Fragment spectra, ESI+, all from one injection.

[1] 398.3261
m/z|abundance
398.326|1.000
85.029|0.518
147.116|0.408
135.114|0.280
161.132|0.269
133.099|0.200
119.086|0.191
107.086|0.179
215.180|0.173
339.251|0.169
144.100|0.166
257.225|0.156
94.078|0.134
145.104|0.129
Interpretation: Fragments are those of a acylcarnitine. Mass fits CAR 16:1, C23H43NO4, as [M+H]+. Double-bond position and branching are not determined. RT = 379 s.
Peaks:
  398.326: precursor
  339.251: C20H35O4+
  215.180: C16H23+
  161.132: C12H17+
  147.116: C11H15+
  119.086: C9H11+
  107.086: C8H11+
  85.029: C4H5O2+

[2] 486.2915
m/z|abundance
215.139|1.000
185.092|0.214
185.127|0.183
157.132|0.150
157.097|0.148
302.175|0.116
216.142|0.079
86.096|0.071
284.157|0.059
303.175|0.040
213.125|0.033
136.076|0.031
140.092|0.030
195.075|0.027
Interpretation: Ion C22H40N5O7+, likely [M+H]+ of C22H39N5O7; structure open. Estimated probability 0.96. RT = 162 s.
Peaks:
  215.139: C10H19N2O3+
  185.092: C8H13N2O3+
  157.097: C7H13N2O2+
  86.096: C5H12N+
Ranked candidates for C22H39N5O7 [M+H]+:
  CC(C)CC(N)C(=O)NC(C)C(=O)NC(CO)C(=O)N1CCCC1C(=O)NC(C(=O)O)C(C)C (in silico): 0.09
  CC(C)CC(NC(=O)C(C)N)C(=O)NC(CO)C(=O)N1CCCC1C(=O)NC(C(=O)O)C(C)C (in silico): 0.03
  none of these: 0.88

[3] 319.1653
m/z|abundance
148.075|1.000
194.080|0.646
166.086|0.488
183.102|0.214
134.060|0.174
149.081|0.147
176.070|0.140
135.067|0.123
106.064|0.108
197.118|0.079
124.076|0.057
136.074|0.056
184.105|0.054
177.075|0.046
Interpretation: Ion C17H23N2O4+, likely [M+H]+ of C17H22N2O4; structure open. Estimated probability 0.86. RT = 228 s.
Peaks:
  197.118: C11H17O3+
  194.080: C10H12NO3+
  176.070: C10H10NO2+
  166.086: C9H12NO2+
  148.075: C9H10NO+
  135.067: C8H9NO+•
  134.060: C8H8NO+
  124.076: C7H10NO+
  106.064: C7H8N+

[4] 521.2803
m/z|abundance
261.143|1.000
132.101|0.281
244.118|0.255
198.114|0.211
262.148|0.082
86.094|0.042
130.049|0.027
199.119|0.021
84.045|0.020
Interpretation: Ion formula C22H41N4O10+; adduct and structure open. Estimated probability 0.99. RT = 57 s.
Peaks:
  261.143: C11H21N2O5+
  244.118: C11H18NO5+
  198.114: C13H14N2+•
  132.101: C6H14NO2+

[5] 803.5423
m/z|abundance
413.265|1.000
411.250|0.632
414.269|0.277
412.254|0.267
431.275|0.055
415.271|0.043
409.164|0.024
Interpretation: Ion formula C48H76NaO8+; adduct and structure open. Estimated probability 1.00. RT = 341 s.
Peaks:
  431.275: C24H40NaO5+

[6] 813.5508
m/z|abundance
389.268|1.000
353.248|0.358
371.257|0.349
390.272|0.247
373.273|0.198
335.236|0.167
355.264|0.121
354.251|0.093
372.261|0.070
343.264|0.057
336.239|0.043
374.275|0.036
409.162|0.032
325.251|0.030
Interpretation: Best ion formula, uncertain: C48H77O10+. Estimated probability 0.77. RT = 311 s.
Peaks:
  389.268: C24H37O4+
  373.273: C24H37O3+
  371.257: C24H35O3+
  355.264: C24H35O2+
  353.248: C24H33O2+
  335.236: C24H31O+

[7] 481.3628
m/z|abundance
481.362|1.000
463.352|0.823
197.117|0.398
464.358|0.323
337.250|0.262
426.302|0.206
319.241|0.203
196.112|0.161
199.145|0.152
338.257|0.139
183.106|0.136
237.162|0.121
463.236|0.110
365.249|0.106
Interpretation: C27H49N2O5+ fits the precursor and fragments; [M+H]+ of C27H48N2O5. Structure not assigned. RT = 295 s.
Peaks:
  481.362: precursor
  463.352: C27H47N2O4+
  338.257: C19H34N2O3+•
  337.250: C24H33O+
  319.241: C24H31+
  237.162: C18H21+
  197.117: C11H17O3+
  196.112: C14H14N+

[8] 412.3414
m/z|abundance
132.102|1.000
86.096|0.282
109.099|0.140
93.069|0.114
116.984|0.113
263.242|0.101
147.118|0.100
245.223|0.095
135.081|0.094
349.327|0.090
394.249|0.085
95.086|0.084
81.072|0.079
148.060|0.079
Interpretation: Ion formula C24H46NO4+; adduct and structure open. Estimated probability 0.97. RT = 412 s.
Peaks:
  148.060: C5H10NO4+
  132.102: C6H14NO2+
  93.069: C7H9+
  86.096: C5H12N+

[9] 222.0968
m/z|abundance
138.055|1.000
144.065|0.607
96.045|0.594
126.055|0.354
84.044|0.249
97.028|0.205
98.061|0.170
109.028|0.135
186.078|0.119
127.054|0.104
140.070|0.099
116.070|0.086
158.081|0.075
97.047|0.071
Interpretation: Ion C8H16NO6+, likely [M+H]+ of C8H15NO6; structure open. Class: Organooxygen compounds. Estimated probability 0.94. RT = 17 s.
Peaks:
  158.081: C7H12NO3+
  144.065: C6H10NO3+
  140.070: C7H10NO2+
  138.055: C7H8NO2+
  126.055: C6H8NO2+
  116.070: C5H10NO2+
  109.028: C6H5O2+
  98.061: C5H8NO+
  97.028: C5H5O2+
  96.045: C5H6NO+
  84.044: C4H6NO+
Ranked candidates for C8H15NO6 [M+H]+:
  N-acetylglucosamine, CC(=O)NC1C(O)OC(CO)C(O)C1O: 0.36
  N-Acetyl-D-Mannosamine, CC(=O)NC(C=O)C(O)C(O)C(O)CO: 0.11
  CC(=O)NC(C(=O)C(O)CO)C(O)CO: 0.04
  none of these: 0.49

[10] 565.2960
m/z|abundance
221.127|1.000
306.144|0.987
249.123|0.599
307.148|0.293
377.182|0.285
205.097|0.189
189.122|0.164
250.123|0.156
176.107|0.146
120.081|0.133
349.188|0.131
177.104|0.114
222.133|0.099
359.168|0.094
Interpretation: Ion C26H41N6O8+, likely [M+H]+ of C26H40N6O8; structure open. Class: Polypeptides. Estimated probability 0.97. RT = 184 s.
Peaks:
  349.188: C19H27NO5+•
  306.144: C15H20N3O4+
  250.123: C17H16NO+
  249.123: C13H17N2O3+
  221.127: C12H17N2O2+
  205.097: C11H13N2O2+
  189.122: C8H17N2O3+
  176.107: C11H14NO+
  120.081: C8H10N+

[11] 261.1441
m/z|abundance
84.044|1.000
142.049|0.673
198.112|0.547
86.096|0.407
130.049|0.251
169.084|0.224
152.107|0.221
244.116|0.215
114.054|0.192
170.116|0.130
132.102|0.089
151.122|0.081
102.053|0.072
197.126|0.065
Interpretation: gamma-Glutamylleucine, CC(C)CC(NC(=O)CCC(N)C(=O)O)C(=O)O or a close isomer (C11H20N2O5, [M+H]+). Estimated probability 0.90. RT = 58 s.
Peaks:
  198.112: C10H16NO3+
  170.116: C9H16NO2+
  152.107: C9H14NO+
  151.122: C9H15N2+
  142.049: C6H8NO3+
  132.102: C6H14NO2+
  130.049: C5H8NO3+
  114.054: C5H8NO2+
  86.096: C5H12N+
  84.044: C4H6NO+
Ranked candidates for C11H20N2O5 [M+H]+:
  gamma-Glutamylleucine, CC(C)CC(NC(=O)CCC(N)C(=O)O)C(=O)O: 0.47
  gamma-Glu-Ile, CCC(C)C(NC(=O)CCC(N)C(=O)O)C(=O)O: 0.05
  CC(C)CC(NC(CCC(N)=O)C(=O)O)C(=O)O: 0.04
  Glu-Leu, CC(C)CC(NC(=O)C(N)CCC(=O)O)C(=O)O: 0.03
  none of these: 0.41

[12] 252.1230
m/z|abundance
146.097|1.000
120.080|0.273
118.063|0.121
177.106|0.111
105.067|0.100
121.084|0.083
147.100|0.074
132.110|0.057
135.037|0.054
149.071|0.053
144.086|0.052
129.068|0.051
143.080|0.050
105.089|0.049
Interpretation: Ion C13H18NO4+, likely [M+H]+ of C13H17NO4; structure open. Estimated probability 0.95. RT = 46 s.
Peaks:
  146.097: C10H12N+
  120.080: C8H10N+
Ranked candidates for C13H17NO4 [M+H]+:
  1-methyl hydrogen 3-phenyl-2(s),2'(s)-iminodipropionate, COC(=O)C(Cc1ccccc1)NC(C)C(=O)O: 0.13
  none of these: 0.87

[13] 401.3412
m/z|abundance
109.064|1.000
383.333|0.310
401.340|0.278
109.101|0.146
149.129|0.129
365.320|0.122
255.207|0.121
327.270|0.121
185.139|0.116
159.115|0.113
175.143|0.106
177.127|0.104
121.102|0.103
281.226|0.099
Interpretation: Ion formula C27H45O2+; adduct and structure open. Estimated probability 0.99. RT = 484 s.
Peaks:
  401.340: precursor
  365.320: C27H41+
  177.127: C12H17O+
  109.101: C8H13+
  109.064: C7H9O+
Ranked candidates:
  alfacalcidol, C=C1C(=CC=C2CCCC3(C)C2CCC3C(C)CCCC(C)C)CC(O)CC1O as [M+H]+: 0.35
  7alpha,25-dihydroxycholesterol, CC(CCCC(C)(C)O)C1CCC2C3C(O)C=C4CC(O)CCC4(C)C3CCC12C as [M+H-H2O]+: 0.09
  7-alpha-hydroxy-4-cholesten-3-one, CC(C)CCCC(C)C1CCC2C3C(O)CC4=CC(=O)CCC4(C)C3CCC12C as [M+H]+: 0.08
  C=C1C(=CC=C2CCCC3(C)C2CCC3C(C)CCCC(C)(C)O)CCCC1O as [M+H]+: 0.05
  C=C1CCC(O)CC1=CC=C1CCCC2(C)C1CCC2C(C)CCC(O)C(C)C as [M+H]+: 0.04
  none of these: 0.39

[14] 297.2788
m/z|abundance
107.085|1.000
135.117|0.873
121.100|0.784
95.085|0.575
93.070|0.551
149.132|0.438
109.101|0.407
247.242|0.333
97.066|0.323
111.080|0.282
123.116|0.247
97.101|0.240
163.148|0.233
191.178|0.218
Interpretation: Ion formula C19H37O2+; adduct and structure open. Class: Fatty Acyls. Estimated probability 1.00. RT = 479 s.
Peaks:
  247.242: C18H31+
  163.148: C12H19+
  149.132: C11H17+
  135.117: C10H15+
  123.116: C9H15+
  121.100: C9H13+
  111.080: C7H11O+
  109.101: C8H13+
  107.085: C8H11+
  97.101: C7H13+
  95.085: C7H11+
  93.070: C7H9+

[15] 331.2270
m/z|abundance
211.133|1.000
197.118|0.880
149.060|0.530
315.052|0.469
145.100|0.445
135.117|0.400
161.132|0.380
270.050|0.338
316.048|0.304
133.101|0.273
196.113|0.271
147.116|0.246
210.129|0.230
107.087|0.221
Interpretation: Ion formula C21H31O3+; adduct and structure open. Estimated probability 0.97. RT = 272 s.
Peaks:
  211.133: C12H19O3+
  197.118: C11H17O3+
  161.132: C12H17+
  149.060: C9H9O2+
  147.116: C11H15+
  145.100: C11H13+
  135.117: C10H15+
  133.101: C10H13+
Ranked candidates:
  CC12CCC(O)CC1CCC1C2C(O)CC2(C)C1CCC2(O)C(=O)CO as [M+H-2H2O]+: 0.28
  CC(=O)OC1CCC2C3CC=C4C(=O)CCCC4(C)C3CCC12C as [M+H]+: 0.06
  CC(=O)OC1=CCC2C3CCC4CC5OC5CC4(C)C3CCC12C as [M+H]+: 0.05
  4beta,5beta-Epoxypregnane-3,20-dione, CC(=O)C1CCC2C3CCC45OC4C(=O)CCC5(C)C3CCC12C as [M+H]+: 0.05
  none of these: 0.56

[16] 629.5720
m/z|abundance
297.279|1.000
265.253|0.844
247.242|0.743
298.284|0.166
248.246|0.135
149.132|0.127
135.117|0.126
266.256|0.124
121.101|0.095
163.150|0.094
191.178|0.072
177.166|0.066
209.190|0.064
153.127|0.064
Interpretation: Ion formula C38H77O6+; adduct and structure open. Class: Fatty Acyls. Estimated probability 0.99. RT = 481 s.
Peaks:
  297.279: C19H37O2+
  265.253: C18H33O+
  247.242: C18H31+
  209.190: C14H25O+
  191.178: C14H23+
  153.127: C10H17O+
  149.132: C11H17+
  135.117: C10H15+
  121.101: C9H13+

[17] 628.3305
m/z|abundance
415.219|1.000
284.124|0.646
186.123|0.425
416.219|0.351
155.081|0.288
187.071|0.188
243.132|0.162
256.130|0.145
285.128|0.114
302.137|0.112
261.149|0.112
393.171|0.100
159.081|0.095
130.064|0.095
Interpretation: Ion C27H46N7O10+, likely [M+H]+ of C27H45N7O10; structure open. Estimated probability 0.93. RT = 174 s.
Peaks:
  415.219: C18H31N4O7+
  393.171: C13H25N6O8+
  302.137: C17H20NO4+
  261.149: C16H21O3+
  187.071: C7H11N2O4+
  186.123: C8H16N3O2+
  159.081: C11H11O+
  155.081: C7H11N2O2+
  130.064: C9H8N+
Ranked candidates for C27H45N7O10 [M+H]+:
  CCC(C)C(NC(=O)C(CCC(=O)O)NC(=O)CNC(=O)C1CCCN1C(=O)C(NC(=O)C(N)CC(N)=O)C(C)C)C(=O)O (in silico): 0.08
  CC(C)CC(NC(=O)C(CCC(=O)O)NC(=O)CNC(=O)C1CCCN1C(=O)C(NC(=O)C(N)CC(N)=O)C(C)C)C(=O)O (in silico): 0.03
  none of these: 0.89

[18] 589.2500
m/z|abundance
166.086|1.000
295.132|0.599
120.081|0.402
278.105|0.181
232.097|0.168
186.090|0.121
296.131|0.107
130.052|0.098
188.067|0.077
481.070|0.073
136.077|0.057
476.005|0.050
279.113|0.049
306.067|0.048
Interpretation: Ion formula C28H37N4O10+; adduct and structure open. Estimated probability 1.00. RT = 79 s.
Peaks:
  295.132: C19H19O3+
  279.113: C17H15N2O2+
  278.105: C17H14N2O2+•
  232.097: C13H14NO3+
  188.067: C6H10N3O4+
  186.090: C12H12NO+
  166.086: C9H12NO2+
  120.081: C8H10N+

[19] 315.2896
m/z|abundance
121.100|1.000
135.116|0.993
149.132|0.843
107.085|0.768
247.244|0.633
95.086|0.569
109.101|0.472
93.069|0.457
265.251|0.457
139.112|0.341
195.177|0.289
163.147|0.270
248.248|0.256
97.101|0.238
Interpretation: Ion C19H39O3+, likely [M+H]+ of C19H38O3; structure open. Estimated probability 0.98. RT = 480 s.
Peaks:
  265.251: C18H33O+
  163.147: C12H19+
  149.132: C11H17+
  139.112: C9H15O+
  135.116: C10H15+
  121.100: C9H13+
  109.101: C8H13+
  107.085: C8H11+
  97.101: C7H13+
  95.086: C7H11+
  93.069: C7H9+

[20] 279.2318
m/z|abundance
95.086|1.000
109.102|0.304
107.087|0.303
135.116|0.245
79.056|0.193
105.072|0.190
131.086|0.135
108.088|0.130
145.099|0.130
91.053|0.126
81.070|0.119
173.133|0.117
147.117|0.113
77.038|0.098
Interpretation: Ion formula C18H31O2+; adduct and structure open. Estimated probability 1.00. RT = 390 s.
Peaks:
  147.117: C11H15+
  135.116: C10H15+
  131.086: C10H11+
  95.086: C7H11+
  91.053: C7H7+
  81.070: C6H9+
  77.038: C6H5+

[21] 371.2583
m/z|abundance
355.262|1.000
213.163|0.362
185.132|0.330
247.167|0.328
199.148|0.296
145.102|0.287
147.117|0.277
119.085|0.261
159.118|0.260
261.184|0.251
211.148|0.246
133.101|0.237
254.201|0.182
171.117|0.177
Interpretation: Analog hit: 6a,12a-Dihydroxylithocholic acid | CC(CCC(=O)O)C1CCC2C3CC(O)C4CC(O)CCC4(C)C3CC(O)C12C | [M+H-2H2O]+ | delta -2.0157 | -H2. That gives C24H35O3+. The formula is firmer than the structure. RT = 311 s.
Peaks:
  261.184: C17H25O2+
  247.167: C16H23O2+
  213.163: C16H21+
  211.148: C16H19+
  199.148: C15H19+
  185.132: C14H17+
  171.117: C13H15+
  147.117: C11H15+
  133.101: C10H13+
  119.085: C9H11+

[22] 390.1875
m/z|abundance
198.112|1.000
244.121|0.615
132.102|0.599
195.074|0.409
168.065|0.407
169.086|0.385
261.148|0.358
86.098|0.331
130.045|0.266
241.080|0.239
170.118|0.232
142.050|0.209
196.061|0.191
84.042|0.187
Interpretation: Ion C16H28N3O8+, likely [M+H]+ of C16H27N3O8; structure open. Estimated probability 0.95. RT = 86 s.
Peaks:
  261.148: C14H19N3O2+•
  244.121: C14H16N2O2+•
  198.112: C10H16NO3+
  170.118: C9H16NO2+
  169.086: C9H13O3+
  168.065: C8H10NO3+
  142.050: C6H8NO3+
  132.102: C6H14NO2+
Ranked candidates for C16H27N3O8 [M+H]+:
  CC(C)CC(NC(=O)CCC(NC(=O)CCC(N)C(=O)O)C(=O)O)C(=O)O (in silico): 0.20
  none of these: 0.80

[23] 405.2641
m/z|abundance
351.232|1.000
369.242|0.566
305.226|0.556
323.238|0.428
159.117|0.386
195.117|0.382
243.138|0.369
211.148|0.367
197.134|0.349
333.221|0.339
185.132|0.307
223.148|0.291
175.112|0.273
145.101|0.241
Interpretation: Formula C24H36O5, ion [M+H]+. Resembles 3a-7,12-diketo-cholanic-acid (CC(CCC(=O)O)C1CCC2C3C(=O)CC4CC(O)CCC4(C)C3CC(=O)C12C) but not peak for peak; possibly an isomer. RT = 280 s.
Peaks:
  369.242: C24H33O3+
  351.232: C24H31O2+
  333.221: C24H29O+
  323.238: C23H31O+
  305.226: C23H29+
  243.138: C16H19O2+
  211.148: C16H19+
  195.117: C15H15+
  185.132: C14H17+
  159.117: C12H15+
  145.101: C11H13+

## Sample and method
Organism: Mus musculus
Mass spectrometer: impact
Extract: methanol-water (1:1)
Method: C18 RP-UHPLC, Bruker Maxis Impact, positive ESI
Health: healthy
Material: caecum tissue
Dataset: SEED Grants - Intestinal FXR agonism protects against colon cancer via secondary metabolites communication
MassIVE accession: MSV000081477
